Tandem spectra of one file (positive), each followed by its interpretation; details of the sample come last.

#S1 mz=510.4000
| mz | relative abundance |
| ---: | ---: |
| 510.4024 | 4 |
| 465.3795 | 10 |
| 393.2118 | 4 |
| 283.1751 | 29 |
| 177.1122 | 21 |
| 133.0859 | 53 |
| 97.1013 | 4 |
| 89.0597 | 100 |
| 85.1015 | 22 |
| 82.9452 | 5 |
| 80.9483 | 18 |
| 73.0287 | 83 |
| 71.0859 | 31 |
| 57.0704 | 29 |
Ion C26H56NO8+, likely [M+NH4]+ of C26H52O8; structure open. Likely class: Carboxylic acids and derivatives. Confidence 0.97. Elutes at 331 s.
Structure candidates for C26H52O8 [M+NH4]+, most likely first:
- CCCCCCCCCCCCCOCCOCCOCCOCCOCCOCCOC=O (in silico) (0.05)
- CCCCCCCCCCCCCC(=O)OCCOCCOCCOCCOCCOCCO (0.05)
- something else (0.90)
Peak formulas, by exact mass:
- 57.0704: C4H9+
- 71.0859: C5H11+
- 73.0287: C3H5O2+
- 85.1015: C6H13+
- 89.0597: C4H9O2+
- 177.1122: C8H17O4+
- 283.1751: C12H27O7+
- 465.3795: C25H53O7+
- 510.4024: precursor

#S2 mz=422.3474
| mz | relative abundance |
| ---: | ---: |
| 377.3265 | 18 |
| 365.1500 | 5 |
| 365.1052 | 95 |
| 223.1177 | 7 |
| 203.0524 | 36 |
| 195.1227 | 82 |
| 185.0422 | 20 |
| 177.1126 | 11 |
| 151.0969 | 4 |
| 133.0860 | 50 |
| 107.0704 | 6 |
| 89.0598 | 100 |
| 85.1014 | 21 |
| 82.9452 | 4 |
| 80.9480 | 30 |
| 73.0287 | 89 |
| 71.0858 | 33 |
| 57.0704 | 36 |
Ion C22H48NO6+, likely [M+NH4]+ of C22H44O6; structure open. Confidence 0.92. Elutes at 335 s.
Peak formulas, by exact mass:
- 57.0704: C4H9+
- 71.0858: C5H11+
- 73.0287: C3H5O2+
- 85.1014: C6H13+
- 107.0704: C4H11O3+
- 151.0969: C6H15O4+
- 195.1227: C8H19O5+
- 223.1177: C9H19O6+
- 377.3265: C21H45O5+

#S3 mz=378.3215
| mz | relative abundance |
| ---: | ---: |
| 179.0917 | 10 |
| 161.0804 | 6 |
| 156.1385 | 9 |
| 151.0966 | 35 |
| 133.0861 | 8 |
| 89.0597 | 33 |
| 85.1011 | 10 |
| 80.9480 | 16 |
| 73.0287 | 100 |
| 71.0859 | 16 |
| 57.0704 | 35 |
Ion C20H44NO5+, likely [M+NH4]+ of C20H40O5; structure open. Confidence 0.96. Elutes at 337 s.
Structure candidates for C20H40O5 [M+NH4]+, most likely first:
- CCCCCCCCCCCCCOCCOCCOCCOC=O (in silico) (0.17)
- something else (0.83)
Peak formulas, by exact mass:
- 57.0704: C4H9+
- 71.0859: C5H11+
- 73.0287: C3H5O2+
- 85.1011: C6H13+
- 151.0966: C6H15O4+
- 156.1385: C9H18NO+
- 161.0804: C7H13O4+
- 179.0917: C7H15O5+

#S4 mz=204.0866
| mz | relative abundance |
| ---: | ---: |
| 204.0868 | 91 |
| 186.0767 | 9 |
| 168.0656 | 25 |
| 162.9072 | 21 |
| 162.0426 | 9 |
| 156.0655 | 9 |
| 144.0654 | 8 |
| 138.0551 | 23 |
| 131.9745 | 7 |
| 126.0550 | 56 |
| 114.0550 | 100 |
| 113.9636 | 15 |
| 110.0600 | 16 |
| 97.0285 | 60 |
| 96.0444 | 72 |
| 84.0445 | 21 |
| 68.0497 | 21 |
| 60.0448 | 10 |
Ion formula C8H14NO5+; adduct and structure open. Confidence 1.00. Elutes at 340 s.
Peak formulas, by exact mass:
- 60.0448: C2H6NO+
- 68.0497: C4H6N+
- 84.0445: C4H6NO+
- 96.0444: C5H6NO+
- 97.0285: C5H5O2+
- 110.0600: C6H8NO+
- 114.0550: C5H8NO2+
- 126.0550: C6H8NO2+
- 138.0551: C7H8NO2+
- 144.0654: C6H10NO3+
- 156.0655: C7H10NO3+
- 168.0656: C8H10NO3+
- 186.0767: C8H12NO4+
- 204.0868: precursor

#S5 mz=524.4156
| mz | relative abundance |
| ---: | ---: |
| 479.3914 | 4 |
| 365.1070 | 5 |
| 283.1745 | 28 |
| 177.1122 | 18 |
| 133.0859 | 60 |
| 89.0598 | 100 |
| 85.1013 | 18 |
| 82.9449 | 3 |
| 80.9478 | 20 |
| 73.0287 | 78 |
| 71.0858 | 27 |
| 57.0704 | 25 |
Ion C27H58NO8+, likely [M+NH4]+ of C27H54O8; structure open. Confidence 0.96. Elutes at 343 s.
Structure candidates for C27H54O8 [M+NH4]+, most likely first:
- CCCCCCCCCCCCCCOCCOCCOCCOCCOCCOCCOC=O (in silico) (0.14)
- something else (0.86)
Peak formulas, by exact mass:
- 57.0704: C4H9+
- 71.0858: C5H11+
- 73.0287: C3H5O2+
- 85.1013: C6H13+
- 283.1745: C12H27O7+

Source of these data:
MS platform: Q Exactive
Preparation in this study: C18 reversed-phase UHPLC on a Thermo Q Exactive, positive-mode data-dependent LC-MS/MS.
This injection: method: C18 reversed-phase UHPLC, Q Exactive, positive mode; material: standard mix; run type: standard
Project: EMP 500 Metabolomics
